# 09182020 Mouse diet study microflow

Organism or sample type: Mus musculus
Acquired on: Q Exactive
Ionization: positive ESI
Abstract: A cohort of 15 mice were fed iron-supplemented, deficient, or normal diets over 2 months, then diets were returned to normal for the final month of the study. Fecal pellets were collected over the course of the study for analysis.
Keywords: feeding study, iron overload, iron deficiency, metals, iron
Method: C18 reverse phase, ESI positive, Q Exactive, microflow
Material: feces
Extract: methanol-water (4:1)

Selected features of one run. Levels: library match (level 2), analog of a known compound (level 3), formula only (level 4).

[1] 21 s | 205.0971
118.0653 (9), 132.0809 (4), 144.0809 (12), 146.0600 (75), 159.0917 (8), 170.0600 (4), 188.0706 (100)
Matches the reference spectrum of Tryptophan. Formula C11H12N2O2, ion [M+H]+, structure NC(Cc1c[nH]c2ccccc12)C(=O)O. The isomer O=C(O)CNCc1c[nH]c2ccccc12 fits about as well. (Organoheterocyclic compounds / Indoles and derivatives).
Annotated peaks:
  118.0653 C8H8N+ loss of C3H5NO2
  132.0809 C9H10N+ loss of C2H3NO2
  144.0809 C10H10N+ loss of CH3NO2
  146.0600 C9H8NO+ loss of C2H5NO
  159.0917 C10H11N2+ loss of CH2O2
  170.0600 C11H8NO+ loss of H2O + NH3
  188.0706 C11H10NO2+ loss of NH3

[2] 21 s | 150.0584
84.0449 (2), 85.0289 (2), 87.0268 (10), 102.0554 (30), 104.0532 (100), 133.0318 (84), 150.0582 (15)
The ion is C5H12NO2S+. Class: Carboxylic acids and derivatives.
Annotated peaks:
  87.0268 C4H7S+ loss of CH5NO2
  102.0554 C4H8NO2+ loss of CH4S
  104.0532 C4H10NS+ loss of CH2O2
  133.0318 C5H9O2S+ loss of NH3
  150.0582 precursor

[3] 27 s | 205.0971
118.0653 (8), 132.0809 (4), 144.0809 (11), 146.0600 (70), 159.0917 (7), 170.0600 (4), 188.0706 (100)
Neutral formula C11H12N2O2 ([M+H]+); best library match Tryptophan, SMILES NC(Cc1c[nH]c2ccccc12)C(=O)O. Ambiguous: O=C(O)CNCc1c[nH]c2ccccc12 fits too. Class: Organoheterocyclic compounds > Indoles and derivatives.
Annotated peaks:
  118.0653 C8H8N+ loss of C3H5NO2
  132.0809 C9H10N+ loss of C2H3NO2
  144.0809 C10H10N+ loss of CH3NO2
  146.0600 C9H8NO+ loss of C2H5NO
  159.0917 C10H11N2+ loss of CH2O2
  170.0600 C11H8NO+ loss of H2O + NH3
  188.0706 C11H10NO2+ loss of NH3

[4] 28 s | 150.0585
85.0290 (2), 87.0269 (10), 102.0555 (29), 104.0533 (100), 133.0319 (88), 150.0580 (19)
The ion is C5H12NO2S+. Class: Carboxylic acids and derivatives.
Annotated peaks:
  87.0269 C4H7S+ loss of CH5NO2
  102.0555 C4H8NO2+ loss of CH4S
  104.0533 C4H10NS+ loss of CH2O2
  133.0319 C5H9O2S+ loss of NH3
  150.0580 precursor

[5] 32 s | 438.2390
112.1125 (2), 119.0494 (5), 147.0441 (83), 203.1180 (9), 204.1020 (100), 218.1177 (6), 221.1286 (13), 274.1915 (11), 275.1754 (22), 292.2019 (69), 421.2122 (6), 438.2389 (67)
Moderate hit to Dicoumaroyl Spermidine, O=C(C=Cc1ccc(O)cc1)NCCCCNCCCNC(=O)C=Cc1ccc(O)cc1; C25H31N3O4 as [M+H]+. The formula is firmer than the structure. (Benzenoids > Benzene and substituted derivatives).
Annotated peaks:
  119.0494 C8H7O+
  147.0441 C9H7O2+
  203.1180 C12H15N2O+
  204.1020 C12H14NO2+
  221.1286 C12H17N2O2+
  274.1915 C16H24N3O+
  275.1754 C16H23N2O2+
  292.2019 C16H26N3O2+
  421.2122 C25H29N2O4+ loss of NH3
  438.2389 precursor

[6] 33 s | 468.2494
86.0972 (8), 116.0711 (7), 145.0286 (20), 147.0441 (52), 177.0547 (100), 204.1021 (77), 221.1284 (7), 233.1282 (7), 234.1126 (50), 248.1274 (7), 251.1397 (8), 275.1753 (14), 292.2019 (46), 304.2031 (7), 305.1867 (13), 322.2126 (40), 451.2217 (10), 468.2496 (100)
The ion is C26H34N3O5+. Class: Cinnamic acids and derivatives.
Annotated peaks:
  86.0972 C5H12N+
  116.0711 C5H10NO2+
  145.0286 C9H5O2+
  147.0441 C9H7O2+
  177.0547 C10H9O3+
  204.1021 C12H14NO2+
  221.1284 C12H17N2O2+
  234.1126 C13H16NO3+
  251.1397 C13H19N2O3+
  275.1753 C16H23N2O2+
  292.2019 C16H26N3O2+
  304.2031 C17H26N3O2+
  305.1867 C17H25N2O3+
  322.2126 C17H28N3O3+
  468.2496 precursor

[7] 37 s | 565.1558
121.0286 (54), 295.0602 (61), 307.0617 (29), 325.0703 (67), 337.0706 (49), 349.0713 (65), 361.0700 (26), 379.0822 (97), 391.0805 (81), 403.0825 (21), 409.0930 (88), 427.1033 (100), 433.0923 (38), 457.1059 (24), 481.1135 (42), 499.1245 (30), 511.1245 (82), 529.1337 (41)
Isoschaftoside, C26H28O14, [M+H]+, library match (level 2). SMILES O=c1cc(-c2ccc(O)cc2)oc2c(C3OC(CO)C(O)C(O)C3O)c(O)c(C3OCC(O)C(O)C3O)c(O)c12 Ambiguous: Schaftoside (O=c1cc(-c2ccc(O)cc2)oc2c(C3OCC(O)C(O)C3O)c(O)c(C3OC(CO)C(O)C(O)C3O)c(O)c12) fits too. Compound class: Flavonoids.
Annotated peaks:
  121.0286 C7H5O2+
  295.0602 C17H11O5+
  307.0617 C18H11O5+
  337.0706 C19H13O6+
  403.0825 C23H15O7+
  427.1033 C22H19O9+
  433.0923 C24H17O8+
  481.1135 C25H21O10+ loss of CH8O4
  499.1245 C25H23O11+ loss of CH6O3
  511.1245 C26H23O11+ loss of 3 H2O

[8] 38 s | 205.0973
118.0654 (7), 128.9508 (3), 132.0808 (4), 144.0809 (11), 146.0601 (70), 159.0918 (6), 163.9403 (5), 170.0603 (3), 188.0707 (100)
C11H12N2O2, seen as [M+H]+. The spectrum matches Tryptophan, NC(Cc1c[nH]c2ccccc12)C(=O)O (MSI level 2). Alternative with the same formula: O=C(O)CNCc1c[nH]c2ccccc12. Belongs to Organoheterocyclic compounds > Indoles and derivatives.
Annotated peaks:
  118.0654 C8H8N+ loss of C3H5NO2
  132.0808 C9H10N+ loss of C2H3NO2
  144.0809 C10H10N+ loss of CH3NO2
  146.0601 C9H8NO+ loss of C2H5NO
  159.0918 C10H11N2+ loss of CH2O2
  170.0603 C11H8NO+ loss of H2O + NH3
  188.0707 C11H10NO2+ loss of NH3

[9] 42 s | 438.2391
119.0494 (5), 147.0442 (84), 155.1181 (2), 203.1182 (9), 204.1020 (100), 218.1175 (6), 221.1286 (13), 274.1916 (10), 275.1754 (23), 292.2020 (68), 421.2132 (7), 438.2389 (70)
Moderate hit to Dicoumaroyl Spermidine, O=C(C=Cc1ccc(O)cc1)NCCCCNCCCNC(=O)C=Cc1ccc(O)cc1; C25H31N3O4 as [M+H]+. The formula is firmer than the structure. Compound class: Benzenoids / Benzene and substituted derivatives.
Annotated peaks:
  119.0494 C8H7O+
  147.0442 C9H7O2+
  203.1182 C12H15N2O+
  204.1020 C12H14NO2+
  221.1286 C12H17N2O2+
  274.1916 C16H24N3O+
  275.1754 C16H23N2O2+
  292.2020 C16H26N3O2+
  421.2132 C25H29N2O4+ loss of NH3
  438.2389 precursor

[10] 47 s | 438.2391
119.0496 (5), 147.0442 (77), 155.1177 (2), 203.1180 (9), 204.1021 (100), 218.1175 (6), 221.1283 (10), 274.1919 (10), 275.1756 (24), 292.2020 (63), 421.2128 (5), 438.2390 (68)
[M+H]+ of C25H31N3O4. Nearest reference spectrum Dicoumaroyl Spermidine, O=C(C=Cc1ccc(O)cc1)NCCCCNCCCNC(=O)C=Cc1ccc(O)cc1; the fit is partial, so an isomer is as likely. Belongs to Benzenoids > Benzene and substituted derivatives.
Annotated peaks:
  119.0496 C8H7O+
  147.0442 C9H7O2+
  203.1180 C12H15N2O+
  204.1021 C12H14NO2+
  221.1283 C12H17N2O2+
  274.1919 C16H24N3O+
  275.1756 C16H23N2O2+
  292.2020 C16H26N3O2+
  421.2128 C25H29N2O4+ loss of NH3
  438.2390 precursor

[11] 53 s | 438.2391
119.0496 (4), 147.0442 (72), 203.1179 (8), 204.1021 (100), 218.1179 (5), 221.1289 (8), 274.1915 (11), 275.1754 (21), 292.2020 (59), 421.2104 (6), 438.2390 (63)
[M+H]+ of C25H31N3O4. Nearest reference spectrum Dicoumaroyl Spermidine, O=C(C=Cc1ccc(O)cc1)NCCCCNCCCNC(=O)C=Cc1ccc(O)cc1; the fit is partial, so an isomer is as likely. (Benzenoids / Benzene and substituted derivatives).
Annotated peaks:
  119.0496 C8H7O+
  147.0442 C9H7O2+
  203.1179 C12H15N2O+
  204.1021 C12H14NO2+
  221.1289 C12H17N2O2+
  274.1915 C16H24N3O+
  275.1754 C16H23N2O2+
  292.2020 C16H26N3O2+
  438.2390 precursor

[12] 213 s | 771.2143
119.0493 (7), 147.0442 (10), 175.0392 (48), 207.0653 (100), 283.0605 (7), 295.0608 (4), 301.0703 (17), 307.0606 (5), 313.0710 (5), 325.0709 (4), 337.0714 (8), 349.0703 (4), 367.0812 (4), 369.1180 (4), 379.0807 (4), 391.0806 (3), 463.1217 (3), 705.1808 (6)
The ion is C37H39O18+. Class: Flavonoids.
Annotated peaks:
  119.0493 C8H7O+
  147.0442 C9H7O2+
  175.0392 C10H7O3+
  207.0653 C11H11O4+
  283.0605 C16H11O5+
  295.0608 C17H11O5+
  307.0606 C18H11O5+
  313.0710 C17H13O6+
  337.0714 C19H13O6+
  369.1180 C17H21O9+

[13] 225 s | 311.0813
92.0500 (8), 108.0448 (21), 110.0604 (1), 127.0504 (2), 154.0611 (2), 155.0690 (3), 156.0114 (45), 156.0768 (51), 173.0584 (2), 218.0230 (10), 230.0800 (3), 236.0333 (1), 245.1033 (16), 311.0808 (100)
Sulfadimethoxine, C12H14N4O4S, [M+H]+, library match (level 2). SMILES c1(NS(=O)(=O)c2ccc(N)cc2)cc(OC)nc(OC)n1. Belongs to Benzenoids / Benzene and substituted derivatives.
Annotated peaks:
  92.0500 C6H6N+ (piece *c1ccc(N)cc1)
  108.0448 C6H6NO+
  110.0604 C6H8NO+
  127.0504 C5H7N2O2+
  154.0611 C6H8N3O2+ (piece *Nc1cc(OC)nc(OC)n1)
  156.0114 C6H6NO2S+ (piece *S(=O)(=O)c1ccc(N)cc1)
  156.0768 C6H10N3O2+ (piece *Nc1cc(OC)nc(OC)n1)
  218.0230 C6H8N3O4S+ (piece *S(=O)(=O)Nc1cc(OC)nc(OC)n1)
  245.1033 C12H13N4O2+ loss of H2O2S
  311.0808 precursor

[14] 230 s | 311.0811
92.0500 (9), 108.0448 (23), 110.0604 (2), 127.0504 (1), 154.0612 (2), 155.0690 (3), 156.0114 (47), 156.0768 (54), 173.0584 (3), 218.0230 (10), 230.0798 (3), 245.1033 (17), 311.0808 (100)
Sulfadimethoxine, C12H14N4O4S, [M+H]+, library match (level 2). SMILES COc1cc(NS(=O)(=O)c2ccc(N)cc2)nc(OC)n1. Class: Benzenoids / Benzene and substituted derivatives.
Annotated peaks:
  92.0500 C6H6N+ (piece *c1ccc(N)cc1)
  108.0448 C6H6NO+
  110.0604 C6H8NO+
  127.0504 C5H7N2O2+
  154.0612 C6H8N3O2+ (piece *Nc1cc(OC)nc(OC)n1)
  156.0114 C6H6NO2S+ (piece *S(=O)(=O)c1ccc(N)cc1)
  156.0768 C6H10N3O2+ (piece *Nc1cc(OC)nc(OC)n1)
  218.0230 C6H8N3O4S+ (piece *S(=O)(=O)Nc1cc(OC)nc(OC)n1)
  245.1033 C12H13N4O2+ loss of H2O2S
  311.0808 precursor

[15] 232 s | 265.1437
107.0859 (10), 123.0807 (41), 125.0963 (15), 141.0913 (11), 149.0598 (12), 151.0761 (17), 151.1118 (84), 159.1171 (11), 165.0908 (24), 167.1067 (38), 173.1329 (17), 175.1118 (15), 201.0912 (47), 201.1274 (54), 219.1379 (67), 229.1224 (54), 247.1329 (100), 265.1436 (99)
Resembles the [M+H-H2O]+ spectrum of 12,15-dihydroxy-7-methyl-8-oxabicyclo[11.3.0]hexadeca-2,10-dien-9-one (CC1CCCC=CC2CC(O)CC2C(O)C=CC(=O)O1, m/z 263.1642); the precursor differs by +O -CH2. Ion formula C15H21O4+. The scaffold is a hypothesis.
Annotated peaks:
  107.0859 C8H11+
  123.0807 C8H11O+
  125.0963 C8H13O+
  149.0598 C9H9O2+
  151.0761 C9H11O2+
  151.1118 C10H15O+
  159.1171 C12H15+
  173.1329 C13H17+ loss of C2H4O4
  175.1118 C12H15O+ loss of C3H6O3
  201.1274 C14H17O+ loss of CH2O2 + H2O
  219.1379 C14H19O2+ loss of CH2O2
  229.1224 C15H17O2+ loss of 2 H2O
  247.1329 C15H19O3+ loss of H2O
  265.1436 precursor

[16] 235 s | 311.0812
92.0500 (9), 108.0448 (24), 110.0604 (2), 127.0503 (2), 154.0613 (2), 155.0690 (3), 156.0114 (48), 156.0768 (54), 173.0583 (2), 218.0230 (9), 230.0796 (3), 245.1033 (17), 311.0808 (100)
[M+H]+, C12H14N4O4S, COc1cc(NS(=O)(=O)c2ccc(N)cc2)nc(OC)n1, Sulfadimethoxine [level 2]. Compound class: Benzene and substituted derivatives.
Annotated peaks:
  92.0500 C6H6N+ (piece *c1ccc(N)cc1)
  108.0448 C6H6NO+
  110.0604 C6H8NO+
  127.0503 C5H7N2O2+
  154.0613 C6H8N3O2+ (piece *Nc1cc(OC)nc(OC)n1)
  156.0114 C6H6NO2S+ (piece *S(=O)(=O)c1ccc(N)cc1)
  156.0768 C6H10N3O2+ (piece *Nc1cc(OC)nc(OC)n1)
  218.0230 C6H8N3O4S+ (piece *S(=O)(=O)Nc1cc(OC)nc(OC)n1)
  245.1033 C12H13N4O2+ loss of H2O2S
  311.0808 precursor

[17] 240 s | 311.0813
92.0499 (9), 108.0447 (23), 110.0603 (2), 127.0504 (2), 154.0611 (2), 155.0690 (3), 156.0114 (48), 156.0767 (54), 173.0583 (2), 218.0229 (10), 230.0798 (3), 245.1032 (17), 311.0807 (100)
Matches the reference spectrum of Sulfadimethoxine. Formula C12H14N4O4S, ion [M+H]+, structure c1c(NS(=O)(=O)c2ccc(N)cc2)nc(OC)nc1OC. Regioisomers cannot be ruled out by MS2. Class: Benzenoids > Benzene and substituted derivatives.
Annotated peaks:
  92.0499 C6H6N+ (piece *c1ccc(N)cc1)
  108.0447 C6H6NO+
  110.0603 C6H8NO+
  127.0504 C5H7N2O2+
  154.0611 C6H8N3O2+ (piece *Nc1cc(OC)nc(OC)n1)
  156.0114 C6H6NO2S+ (piece *S(=O)(=O)c1ccc(N)cc1)
  156.0767 C6H10N3O2+ (piece *Nc1cc(OC)nc(OC)n1)
  218.0229 C6H8N3O4S+ (piece *S(=O)(=O)Nc1cc(OC)nc(OC)n1)
  245.1032 C12H13N4O2+ loss of H2O2S
  311.0807 precursor

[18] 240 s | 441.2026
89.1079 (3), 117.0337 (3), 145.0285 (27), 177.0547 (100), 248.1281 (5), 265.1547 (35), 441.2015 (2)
Diferuloyl putrescine, C24H28N2O6, [M+H]+, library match (level 2). SMILES COc1cc(C=CC(=O)NCCCCNC(=O)C=Cc2ccc(O)c(OC)c2)ccc1O. Compound class: Benzenoids / Phenols.
Annotated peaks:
  117.0337 C8H5O+
  145.0285 C9H5O2+
  177.0547 C10H9O3+ feruloyl acylium
  248.1281 C14H18NO3+ (piece *CCCCNC(=O)C=Cc1ccc(O)c(OC)c1)
  265.1547 C14H21N2O3+ (piece *NCCCCNC(=O)C=Cc1ccc(O)c(OC)c1)
  441.2015 precursor

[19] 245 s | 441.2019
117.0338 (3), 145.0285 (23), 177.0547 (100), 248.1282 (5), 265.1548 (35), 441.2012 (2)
C24H28N2O6, [M+H]+: Diferuloyl putrescine or an isomer (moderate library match). COc1cc(C=CC(=O)NCCCCNC(=O)C=Cc2ccc(O)c(OC)c2)ccc1O. Belongs to Benzenoids / Phenols.
Annotated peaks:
  117.0338 C8H5O+
  145.0285 C9H5O2+
  177.0547 C10H9O3+
  248.1282 C14H18NO3+
  265.1548 C14H21N2O3+
  441.2012 precursor

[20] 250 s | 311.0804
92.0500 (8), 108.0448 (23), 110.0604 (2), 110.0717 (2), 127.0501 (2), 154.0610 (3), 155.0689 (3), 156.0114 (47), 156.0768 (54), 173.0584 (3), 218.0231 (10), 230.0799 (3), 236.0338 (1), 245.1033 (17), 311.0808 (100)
C12H14N4O4S, seen as [M+H]+. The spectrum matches Sulfadimethoxine, c1(OC)cc(NS(=O)(=O)c2ccc(N)cc2)nc(OC)n1 (MSI level 2). Class: Benzenoids / Benzene and substituted derivatives.
Annotated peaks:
  92.0500 C6H6N+ (piece *c1ccc(N)cc1)
  108.0448 C6H6NO+
  110.0604 C6H8NO+
  127.0501 C5H7N2O2+
  154.0610 C6H8N3O2+ (piece *Nc1cc(OC)nc(OC)n1)
  156.0114 C6H6NO2S+ (piece *S(=O)(=O)c1ccc(N)cc1)
  156.0768 C6H10N3O2+ (piece *Nc1cc(OC)nc(OC)n1)
  218.0231 C6H8N3O4S+ (piece *S(=O)(=O)Nc1cc(OC)nc(OC)n1)
  245.1033 C12H13N4O2+ loss of H2O2S
  311.0808 precursor

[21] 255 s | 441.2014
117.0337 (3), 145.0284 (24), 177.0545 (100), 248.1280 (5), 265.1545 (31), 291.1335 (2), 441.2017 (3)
Diferuloyl putrescine, COc1cc(C=CC(=O)NCCCCNC(=O)C=Cc2ccc(O)c(OC)c2)ccc1O; C24H28N2O6, [M+H]+. No standard was run. Class: Cinnamic acids and derivatives.
Ranked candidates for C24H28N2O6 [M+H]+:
  Diferuloyl putrescine, COc1cc(C=CC(=O)NCCCCNC(=O)C=Cc2ccc(O)c(OC)c2)ccc1O: 95%
  other: 5%
Annotated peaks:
  145.0284 C9H5O2+
  177.0545 C10H9O3+ feruloyl acylium
  248.1280 C14H18NO3+ (piece *CCCCNC(=O)C=Cc1ccc(O)c(OC)c1)
  441.2017 precursor

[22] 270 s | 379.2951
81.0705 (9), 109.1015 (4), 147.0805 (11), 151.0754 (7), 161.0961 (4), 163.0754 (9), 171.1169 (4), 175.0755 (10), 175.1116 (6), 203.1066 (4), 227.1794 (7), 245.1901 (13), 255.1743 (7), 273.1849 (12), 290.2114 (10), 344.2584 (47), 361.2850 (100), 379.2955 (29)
Likely formula C22H38N2O3 ([M+H]+, ion C22H39N2O3+).
Annotated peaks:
  81.0705 C6H9+
  147.0805 C10H11O+
  151.0754 C9H11O2+
  163.0754 C10H11O2+
  175.0755 C11H11O2+
  175.1116 C12H15O+
  203.1066 C13H15O2+
  245.1901 C17H25O+
  344.2584 C22H34NO2+ loss of H2O + NH3
  361.2850 C22H37N2O2+ loss of H2O
  379.2955 precursor

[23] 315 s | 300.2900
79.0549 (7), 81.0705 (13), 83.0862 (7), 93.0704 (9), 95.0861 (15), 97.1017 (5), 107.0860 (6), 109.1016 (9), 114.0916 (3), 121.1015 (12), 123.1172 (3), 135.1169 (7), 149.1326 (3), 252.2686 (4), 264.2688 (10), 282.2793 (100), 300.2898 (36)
The ion is C18H38NO2+.
Annotated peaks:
  79.0549 C6H7+
  81.0705 C6H9+
  83.0862 C6H11+
  93.0704 C7H9+
  95.0861 C7H11+
  97.1017 C7H13+
  107.0860 C8H11+
  109.1016 C8H13+
  135.1169 C10H15+
  252.2686 C17H34N+ loss of CH4O2
  264.2688 C18H34N+ loss of 2 H2O
  282.2793 C18H36NO+ loss of H2O
  300.2898 precursor

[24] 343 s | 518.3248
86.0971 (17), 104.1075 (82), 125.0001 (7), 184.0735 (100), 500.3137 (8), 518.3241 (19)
Lipid: LPC 18:3 (C26H48NO7P, [M+H]+).
Annotated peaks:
  86.0971 C5H12N+
  104.1075 C5H14NO+
  125.0001 C2H6O4P+
  184.0735 C5H15NO4P+
  500.3137 C26H47NO6P+ loss of H2O
  518.3241 precursor

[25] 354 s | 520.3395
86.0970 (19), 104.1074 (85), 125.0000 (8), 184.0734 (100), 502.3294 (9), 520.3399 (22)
LPC 18:2, C26H50NO7P, [M+H]+; lysophosphatidylcholine by its class-specific fragments. The chain is known only by its carbons and double bonds.
Annotated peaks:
  86.0970 C5H12N+
  104.1074 C5H14NO+
  125.0000 C2H6O4P+
  184.0734 C5H15NO4P+
  502.3294 C26H49NO6P+ loss of H2O
  520.3399 precursor

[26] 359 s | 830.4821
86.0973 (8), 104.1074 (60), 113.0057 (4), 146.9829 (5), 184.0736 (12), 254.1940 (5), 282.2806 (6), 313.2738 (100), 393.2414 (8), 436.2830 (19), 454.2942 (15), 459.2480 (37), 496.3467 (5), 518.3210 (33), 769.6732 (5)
Unknown.

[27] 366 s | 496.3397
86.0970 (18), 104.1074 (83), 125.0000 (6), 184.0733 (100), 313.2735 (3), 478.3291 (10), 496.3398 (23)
Lipid: LPC 16:0 (C24H50NO7P, [M+H]+).
Annotated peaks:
  86.0970 C5H12N+
  104.1074 C5H14NO+
  125.0000 C2H6O4P+
  184.0733 C5H15NO4P+
  478.3291 C24H49NO6P+ loss of H2O
  496.3398 precursor

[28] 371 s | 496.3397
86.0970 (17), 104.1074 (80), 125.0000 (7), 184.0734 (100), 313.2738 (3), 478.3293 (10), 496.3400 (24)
LPC 16:0, C24H50NO7P, [M+H]+; lysophosphatidylcholine by its class-specific fragments.
Annotated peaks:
  86.0970 C5H12N+
  104.1074 C5H14NO+
  125.0000 C2H6O4P+
  184.0734 C5H15NO4P+
  478.3293 C24H49NO6P+ loss of H2O
  496.3400 precursor

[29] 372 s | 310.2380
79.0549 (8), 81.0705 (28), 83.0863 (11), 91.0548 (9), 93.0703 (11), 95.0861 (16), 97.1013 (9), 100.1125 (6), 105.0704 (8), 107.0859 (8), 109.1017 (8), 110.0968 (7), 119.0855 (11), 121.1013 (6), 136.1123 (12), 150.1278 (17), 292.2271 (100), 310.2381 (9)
The ion is C18H32NO3+.
Annotated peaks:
  79.0549 C6H7+
  81.0705 C6H9+
  83.0863 C6H11+
  91.0548 C7H7+
  93.0703 C7H9+
  95.0861 C7H11+
  97.1013 C7H13+
  100.1125 C6H14N+
  105.0704 C8H9+
  107.0859 C8H11+
  109.1017 C8H13+
  110.0968 C7H12N+
  119.0855 C9H11+
  136.1123 C9H14N+
  150.1278 C10H16N+
  292.2271 C18H30NO2+ loss of H2O
  310.2381 precursor
